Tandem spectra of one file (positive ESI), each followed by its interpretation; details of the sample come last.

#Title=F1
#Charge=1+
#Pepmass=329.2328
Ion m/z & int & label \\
79.054 & 17 & C6H7+ \\
81.071 & 100 & C6H9+ \\
83.049 & 8 & C5H7O+ \\
85.066 & 6 & C5H9O+ \\
91.055 & 16 & C7H7+ \\
93.071 & 19 & C7H9+ \\
95.086 & 9 & C7H11+ \\
99.080 & 8 & C6H11O+ \\
101.060 & 23 & C5H9O2+ \\
105.070 & 30 & C8H9+ \\
107.086 & 24 & C8H11+ \\
109.065 & 28 & C7H9O+ \\
109.102 & 25 & C8H13+ \\
119.087 & 14 & C9H11+ \\
121.102 & 19 & C9H13+ \\
127.075 & 15 & C7H11O2+ \\
129.091 & 6 & C7H13O2+ \\
131.085 & 9 & C10H11+ \\
133.102 & 60 & C10H13+ \\
135.118 & 7 & C10H15+ \\
137.096 & 9 & C9H13O+ \\
145.102 & 10 & C11H13+ \\
147.118 & 17 & C11H15+ \\
149.096 & 9 & C10H13O+ \\
149.134 & 7 & C11H17+ \\
151.113 & 27 & C10H15O+ \\
167.109 & 6 &  \\
175.112 & 18 & C12H15O+ \\
175.148 & 12 & C13H19+ \\
193.123 & 17 &  \\
215.180 & 11 & C16H23+ \\
233.191 & 16 & C16H25O+ (C2H8O4 lost) \\
251.200 & 7 &  \\
257.191 & 8 & C18H25O+ (H8O4 lost) \\
275.201 & 9 & C18H27O2+ (3 H2O lost) \\
293.212 & 11 & C18H29O3+ (2 H2O lost) \\
END
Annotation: Composition C18H33O5+; not identified further. This ion alone may not settle the call. Confidence 0.96. Retention 6.1 min.

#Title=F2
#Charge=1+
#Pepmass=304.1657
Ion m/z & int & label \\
85.040 & 18 & C3H5N2O+ \\
86.097 & 12 & C5H12N+ \\
94.066 & 5 & C6H8N+ \\
96.081 & 4 &  \\
113.035 & 4 & C4H5N2O2+ \\
113.108 & 18 & C6H13N2+ \\
120.045 & 11 & C7H6NO+ \\
132.046 & 7 & C8H6NO+ \\
141.103 & 56 & C7H13N2O+ \\
146.061 & 8 & C9H8NO+ \\
169.098 & 28 & C8H13N2O2+ \\
170.101 & 2 &  \\
174.056 & 11 & C10H8NO2+ \\
211.108 & 100 & C10H15N2O3+ (C6H7N lost) \\
212.111 & 7 &  \\
END
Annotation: C16H22N3O3+; most likely C16H21N3O3 as [M+H]+. No structure assigned. Class: Carboxylic acids and derivatives. Confidence 0.97. Retention 6.2 min.
Candidates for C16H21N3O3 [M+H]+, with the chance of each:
- CC(C)CC1NC(=O)C(CC(=O)Nc2ccccc2)NC1=O (in silico): 0.16
- none of these: 0.84

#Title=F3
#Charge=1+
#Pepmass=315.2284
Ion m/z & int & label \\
60.046 & 3 &  \\
81.071 & 7 & C6H9+ \\
84.082 & 11 & C5H10N+ \\
102.092 & 100 & C5H12NO+ \\
103.095 & 3 &  \\
123.118 & 19 & C9H15+ \\
130.087 & 6 & C6H12NO2+ \\
140.071 & 34 & C7H10NO2+ \\
140.145 & 6 & C9H18N+ \\
141.128 & 6 & C9H17O+ \\
153.103 & 11 & C8H13N2O+ \\
157.097 & 4 &  \\
158.082 & 10 & C7H12NO3+ \\
171.114 & 4 & C8H15N2O2+ \\
209.165 & 5 & C12H21N2O+ \\
223.144 & 3 &  \\
227.177 & 4 & C12H23N2O2+ (C4H8O2 lost) \\
279.207 & 50 & C16H27N2O2+ (2 H2O lost) \\
280.210 & 5 &  \\
297.218 & 18 & C16H29N2O3+ (H2O lost) \\
END
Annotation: C16H31N2O4+; most likely C16H30N2O4 as [M+H]+. No structure assigned. Class: Carboxylic acids and derivatives. Confidence 0.98. Retention 6.2 min.

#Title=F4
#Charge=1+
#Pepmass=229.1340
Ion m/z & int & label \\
80.050 & 3 & C5H6N+ \\
94.066 & 1 &  \\
95.052 & 1 &  \\
96.067 & 1 &  \\
105.044 & 2 & C6H5N2+ \\
107.050 & 33 & C7H7O+ \\
108.052 & 1 &  \\
121.077 & 19 & C7H9N2+ \\
122.084 & 47 & C7H10N2+• \\
123.093 & 23 & C7H11N2+ \\
124.096 & 1 &  \\
135.093 & 2 & C8H11N2+ (C6H6O lost) \\
229.134 & 100 & precursor \\
END
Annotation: C14H17N2O+; most likely C14H16N2O as [M+H]+. No structure assigned. Confidence 0.99. Retention 6.2 min.

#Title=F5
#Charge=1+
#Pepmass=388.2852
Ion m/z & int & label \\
93.071 & 2 &  \\
95.087 & 3 &  \\
100.076 & 22 & C5H10NO+ \\
105.070 & 3 &  \\
107.086 & 3 &  \\
119.086 & 3 &  \\
131.087 & 2 &  \\
143.086 & 5 & C11H11+ \\
145.102 & 2 &  \\
155.087 & 3 &  \\
157.102 & 4 &  \\
159.118 & 3 &  \\
169.102 & 4 & C13H13+ \\
171.117 & 3 &  \\
173.132 & 2 &  \\
183.118 & 4 &  \\
197.133 & 9 & C15H17+ \\
211.149 & 3 &  \\
237.164 & 3 &  \\
335.238 & 16 & C24H31O+ (2 H2O + NH3 lost) \\
336.242 & 3 &  \\
352.265 & 33 & C24H34NO+ (2 H2O lost) \\
353.250 & 15 & C24H33O2+ (H2O + NH3 lost) \\
354.251 & 3 &  \\
370.275 & 100 & C24H36NO2+ (H2O lost) \\
371.278 & 23 &  \\
388.286 & 9 & precursor \\
END
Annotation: Composition C24H38NO3+; not identified further. Class: Steroids and steroid derivatives. Confidence 1.00. Retention 6.2 min.

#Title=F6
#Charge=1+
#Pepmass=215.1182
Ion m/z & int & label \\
68.050 & 5 & C4H6N+ \\
91.054 & 5 & C7H7+ \\
103.054 & 3 &  \\
105.044 & 3 &  \\
105.071 & 15 & C8H9+ \\
109.076 & 40 & C6H9N2+ \\
111.055 & 10 & C5H7N2O+ \\
137.072 & 100 & C7H9N2O+ (C6H6 lost) \\
138.073 & 3 &  \\
215.118 & 38 & precursor \\
END
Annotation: C13H15N2O+; most likely C13H14N2O as [M+H]+. No structure assigned. Confidence 0.92. Retention 6.2 min.
Candidates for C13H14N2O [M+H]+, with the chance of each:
- Butrepyrazinone, Cc1nc(Cc2ccccc2)c(=O)[nH]c1C: 0.36
- 6-benzyl-3,5-dimethyl-1H-pyrazin-2-one, Cc1nc(C)c(=O)[nH]c1Cc1ccccc1: 0.04
- none of these: 0.60

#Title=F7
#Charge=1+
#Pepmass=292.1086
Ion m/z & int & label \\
91.055 & 1 & C7H7+ \\
92.050 & 2 & C6H6N+ \\
96.045 & 1 &  \\
104.050 & 5 & C7H6N+ \\
116.050 & 2 & C8H6N+ \\
117.058 & 1 &  \\
118.066 & 4 & C8H8N+ \\
119.037 & 1 &  \\
120.045 & 13 & C7H6NO+ \\
128.050 & 4 & C9H6N+ \\
129.054 & 1 &  \\
131.063 & 1 &  \\
132.045 & 25 & C8H6NO+ \\
132.070 & 1 &  \\
133.051 & 2 &  \\
144.045 & 3 & C9H6NO+ \\
146.061 & 11 & C9H8NO+ \\
147.057 & 4 &  \\
155.061 & 1 &  \\
160.064 & 21 & C9H8N2O+• \\
161.071 & 20 & C9H9N2O+ \\
162.075 & 1 &  \\
171.059 & 1 &  \\
177.067 & 1 &  \\
199.052 & 2 & C11H7N2O2+ (C6H7N lost) \\
218.084 & 2 &  \\
219.093 & 2 & C15H11N2+ (C2H3NO2 lost) \\
234.079 & 1 &  \\
247.087 & 7 & C16H11N2O+ (CH3NO lost) \\
264.114 & 10 & C16H14N3O+ (CO lost) \\
265.118 & 1 &  \\
274.098 & 36 & C17H12N3O+ (H2O lost) \\
275.102 & 5 &  \\
292.109 & 100 & precursor \\
END
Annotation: C17H14N3O2+; most likely C17H13N3O2 as [M+H]+. No structure assigned. Class: Diazanaphthalenes. Confidence 0.99. Retention 6.2 min.
Candidates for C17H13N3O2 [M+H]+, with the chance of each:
- O=C1Nc2ccccc2C1Cc1nc2ccccc2c(=O)[nH]1 (in silico): 0.13
- O=c1c2ccccc2nc2n1C1Nc3ccccc3C1(O)C2: 0.08
- none of these: 0.79

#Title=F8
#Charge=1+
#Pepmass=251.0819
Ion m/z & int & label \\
105.045 & 3 &  \\
130.041 & 2 &  \\
151.055 & 4 & C12H7+ \\
169.066 & 3 &  \\
177.059 & 4 &  \\
178.065 & 4 &  \\
179.062 & 3 &  \\
205.077 & 16 & C14H9N2+ (CH2O2 lost) \\
233.071 & 100 & C15H9N2O+ (H2O lost) \\
234.075 & 12 &  \\
251.082 & 10 & precursor \\
END
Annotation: C15H11N2O2+; most likely C15H10N2O2 as [M+H]+. No structure assigned. Class: Diazanaphthalenes. Confidence 0.99. Retention 6.2 min.
Candidates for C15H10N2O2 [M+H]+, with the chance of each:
- 2-quinoxalin-2-ylbenzoic acid, O=C(O)c1ccccc1-c1cnc2ccccc2n1: 0.24
- 3-phenylquinoxaline-5-carboxylic acid, O=C(O)c1cccc2ncc(-c3ccccc3)nc12: 0.05
- 2-quinazolin-2-ylbenzoic acid, O=C(O)c1ccccc1-c1ncc2ccccc2n1: 0.03
- none of these: 0.68

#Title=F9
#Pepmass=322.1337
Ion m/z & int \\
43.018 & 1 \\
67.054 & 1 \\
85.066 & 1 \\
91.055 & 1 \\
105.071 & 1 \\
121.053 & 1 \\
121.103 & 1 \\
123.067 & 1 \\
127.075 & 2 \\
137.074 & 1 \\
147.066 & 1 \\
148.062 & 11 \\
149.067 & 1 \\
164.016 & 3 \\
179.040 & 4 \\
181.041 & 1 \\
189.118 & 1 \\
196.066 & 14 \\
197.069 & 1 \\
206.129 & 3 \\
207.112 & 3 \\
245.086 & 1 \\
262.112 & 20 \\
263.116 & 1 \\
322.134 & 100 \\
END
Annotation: Not annotated. Retention 6.2 min.

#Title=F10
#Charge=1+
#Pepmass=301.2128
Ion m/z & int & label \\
102.092 & 2 &  \\
109.102 & 3 &  \\
126.128 & 3 &  \\
127.112 & 4 & C8H15O+ \\
130.087 & 8 & C6H12NO2+ \\
140.072 & 2 &  \\
144.139 & 100 & C8H18NO+ \\
145.142 & 10 &  \\
157.098 & 3 &  \\
158.082 & 8 & C7H12NO3+ \\
213.161 & 7 & C11H21N2O2+ (C4H8O2 lost) \\
231.171 & 9 & C11H23N2O3+ (C4H6O lost) \\
283.202 & 12 & C15H27N2O3+ (H2O lost) \\
END
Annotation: C15H29N2O4+; most likely C15H28N2O4 as [M+H]+. No structure assigned. Class: Carboxylic acids and derivatives. Confidence 0.99. Retention 6.2 min.

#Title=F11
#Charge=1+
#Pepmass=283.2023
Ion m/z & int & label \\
67.055 & 13 & C5H7+ \\
70.066 & 7 & C4H8N+ \\
81.070 & 4 & C6H9+ \\
84.081 & 19 & C5H10N+ \\
102.093 & 5 &  \\
103.055 & 5 & C8H7+ \\
109.102 & 26 & C8H13+ \\
112.077 & 69 & C6H10NO+ \\
121.065 & 13 & C8H9O+ \\
126.091 & 5 &  \\
126.128 & 13 & C8H16N+ \\
127.112 & 69 & C8H15O+ \\
128.072 & 7 &  \\
128.113 & 4 &  \\
140.071 & 17 & C7H10NO2+ \\
142.124 & 10 & C8H16NO+ \\
144.139 & 81 & C8H18NO+ \\
145.143 & 5 &  \\
156.139 & 23 & C9H18NO+ \\
157.098 & 66 & C7H13N2O2+ \\
158.102 & 6 &  \\
195.149 & 7 &  \\
196.135 & 9 & C11H18NO2+ (C4H9NO lost) \\
213.161 & 22 & C11H21N2O2+ (C4H6O lost) \\
214.166 & 5 &  \\
241.130 & 4 &  \\
265.195 & 5 &  \\
283.201 & 100 & precursor \\
END
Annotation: C15H27N2O3+; most likely C15H26N2O3 as [M+H]+. No structure assigned. Confidence 0.81. Retention 6.3 min.

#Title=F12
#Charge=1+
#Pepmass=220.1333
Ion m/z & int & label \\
72.044 & 2 &  \\
87.068 & 5 &  \\
91.055 & 50 & C7H7+ \\
92.057 & 3 &  \\
103.055 & 2 &  \\
105.071 & 2 &  \\
117.070 & 6 & C9H9+ \\
128.063 & 9 &  \\
143.086 & 17 & C11H11+ (C2H7NO2 lost) \\
160.112 & 9 & C11H14N+ (C2H4O2 lost) \\
161.097 & 26 & C11H13O+ (C2H5NO lost) \\
162.100 & 2 &  \\
178.123 & 100 & C11H16NO+ (C2H2O lost) \\
179.128 & 8 &  \\
END
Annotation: C13H18NO2+; most likely C13H17NO2 as [M+H]+. No structure assigned. Confidence 0.99. Retention 6.3 min.
Candidates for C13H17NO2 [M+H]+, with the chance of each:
- N-(3-oxo-1-phenylpentan-2-yl)acetamide, CCC(=O)C(Cc1ccccc1)NC(C)=O: 0.45
- N-(3-oxo-5-phenylpentan-2-yl)acetamide, CC(=O)NC(C)C(=O)CCc1ccccc1: 0.04
- none of these: 0.51

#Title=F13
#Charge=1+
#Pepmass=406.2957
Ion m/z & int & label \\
81.070 & 4 & C6H9+ \\
91.055 & 7 & C7H7+ \\
93.071 & 8 & C7H9+ \\
95.086 & 8 & C7H11+ \\
105.070 & 13 & C8H9+ \\
107.086 & 11 & C8H11+ \\
109.102 & 4 & C8H13+ \\
119.086 & 8 & C9H11+ \\
131.087 & 6 & C10H11+ \\
133.102 & 5 & C10H13+ \\
143.086 & 8 & C11H11+ \\
145.101 & 12 & C11H13+ \\
147.117 & 8 & C11H15+ \\
155.084 & 4 &  \\
157.102 & 8 & C12H13+ \\
159.118 & 6 & C12H15+ \\
171.117 & 6 & C13H15+ \\
183.117 & 5 & C14H15+ \\
185.132 & 5 &  \\
197.133 & 17 & C15H17+ \\
199.149 & 7 & C15H19+ \\
211.149 & 6 & C16H19+ \\
213.163 & 5 &  \\
243.138 & 5 &  \\
307.241 & 16 &  \\
325.253 & 22 & C23H33O+ (CH7NO3 lost) \\
335.238 & 11 & C24H31O+ (H9NO3 lost) \\
353.247 & 100 & C24H33O2+ (2 H2O + NH3 lost) \\
354.251 & 14 &  \\
370.276 & 8 & C24H36NO2+ (2 H2O lost) \\
371.259 & 32 & C24H35O3+ (H2O + NH3 lost) \\
372.261 & 6 &  \\
387.251 & 4 &  \\
389.269 & 22 & C24H37O4+ (NH3 lost) \\
390.273 & 4 &  \\
406.295 & 48 & precursor \\
END
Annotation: Composition C24H40NO4+; not identified further. Class: Steroids and steroid derivatives. Confidence 0.99. Retention 6.3 min.

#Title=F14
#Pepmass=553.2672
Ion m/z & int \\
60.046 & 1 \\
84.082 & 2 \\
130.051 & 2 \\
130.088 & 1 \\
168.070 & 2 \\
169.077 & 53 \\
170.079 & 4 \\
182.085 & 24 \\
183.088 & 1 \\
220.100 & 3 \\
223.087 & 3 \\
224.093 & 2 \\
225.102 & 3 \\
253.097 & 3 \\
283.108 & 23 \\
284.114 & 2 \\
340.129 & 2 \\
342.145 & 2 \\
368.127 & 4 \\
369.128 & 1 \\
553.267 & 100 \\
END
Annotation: Not annotated. Retention 6.4 min.

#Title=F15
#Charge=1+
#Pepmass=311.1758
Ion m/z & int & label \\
154.067 & 1 &  \\
181.077 & 5 & C12H9N2+ \\
182.085 & 64 & C12H10N2+• \\
183.088 & 6 &  \\
195.092 & 17 & C13H11N2+ \\
196.098 & 2 &  \\
293.165 & 5 & C19H21N2O+ (H2O lost) \\
311.176 & 100 & precursor \\
END
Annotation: C19H23N2O2+; most likely C19H22N2O2 as [M+H]+. No structure assigned. Confidence 0.98. Retention 6.4 min.
Candidates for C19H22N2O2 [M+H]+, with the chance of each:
- O=C(O)CCCCCCCc1nccc2c1[nH]c1ccccc12 (in silico): 0.17
- none of these: 0.83

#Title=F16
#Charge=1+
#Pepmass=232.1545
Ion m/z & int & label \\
57.071 & 3 &  \\
60.045 & 11 & C2H6NO+ \\
67.055 & 11 & C5H7+ \\
79.055 & 5 & C6H7+ \\
81.071 & 5 & C6H9+ \\
88.040 & 12 & C3H6NO2+ \\
91.055 & 3 &  \\
106.050 & 100 & C3H8NO3+ \\
107.055 & 2 &  \\
109.102 & 100 & C8H13+ \\
110.105 & 6 &  \\
134.019 & 4 &  \\
174.037 & 12 &  \\
214.142 & 2 &  \\
END
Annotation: Composition C11H22NO4+; not identified further. Confidence 1.00. Retention 6.4 min.

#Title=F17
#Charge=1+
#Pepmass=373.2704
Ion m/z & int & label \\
97.102 & 4 &  \\
144.139 & 100 & C8H18NO+ \\
145.143 & 10 &  \\
184.134 & 3 &  \\
212.129 & 12 & C11H18NO3+ \\
213.161 & 3 &  \\
231.171 & 10 & C11H23N2O3+ \\
337.250 & 8 & C19H33N2O3+ (2 H2O lost) \\
355.260 & 3 &  \\
END
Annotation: Composition C19H37N2O5+; not identified further. Confidence 0.98. Retention 6.4 min.

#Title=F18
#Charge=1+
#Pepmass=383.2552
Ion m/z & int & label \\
57.070 & 8 & C4H9+ \\
79.057 & 6 &  \\
81.071 & 5 &  \\
84.046 & 12 &  \\
84.082 & 65 & C5H10N+ \\
87.059 & 15 &  \\
91.054 & 6 &  \\
95.085 & 8 &  \\
96.046 & 12 &  \\
105.072 & 10 &  \\
107.085 & 6 & C8H11+ \\
109.067 & 7 &  \\
109.102 & 52 & C8H13+ \\
110.108 & 10 &  \\
111.056 & 10 & C5H7N2O+ \\
114.055 & 18 & C5H8NO2+ \\
122.097 & 27 & C8H12N+ \\
134.098 & 38 & C9H12N+ \\
152.107 & 100 & C9H14NO+ \\
153.091 & 6 &  \\
153.111 & 12 &  \\
170.119 & 32 & C9H16NO2+ \\
196.133 & 21 & C11H18NO2+ \\
239.141 & 5 & C12H19N2O3+ \\
257.152 & 15 & C12H21N2O4+ \\
291.128 & 5 &  \\
309.185 & 7 &  \\
383.256 & 33 & precursor \\
END
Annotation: Composition C20H35N2O5+; not identified further. This ion alone may not settle the call. Confidence 0.97. Retention 6.5 min.

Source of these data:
Species: Streptomyces sp. BRA-346
Instrument: ESI-qQTOF Impact II
Medium: A1 medium
Treatment: ampicillin
Dose: 100 ug/ml
Title: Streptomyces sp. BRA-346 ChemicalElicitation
Tags: Marine Bacteria, Chemical Elicitation, Epoxyketone peptides, Proteasome inhibitors, Metabolomics, NP3_MS_Workflow
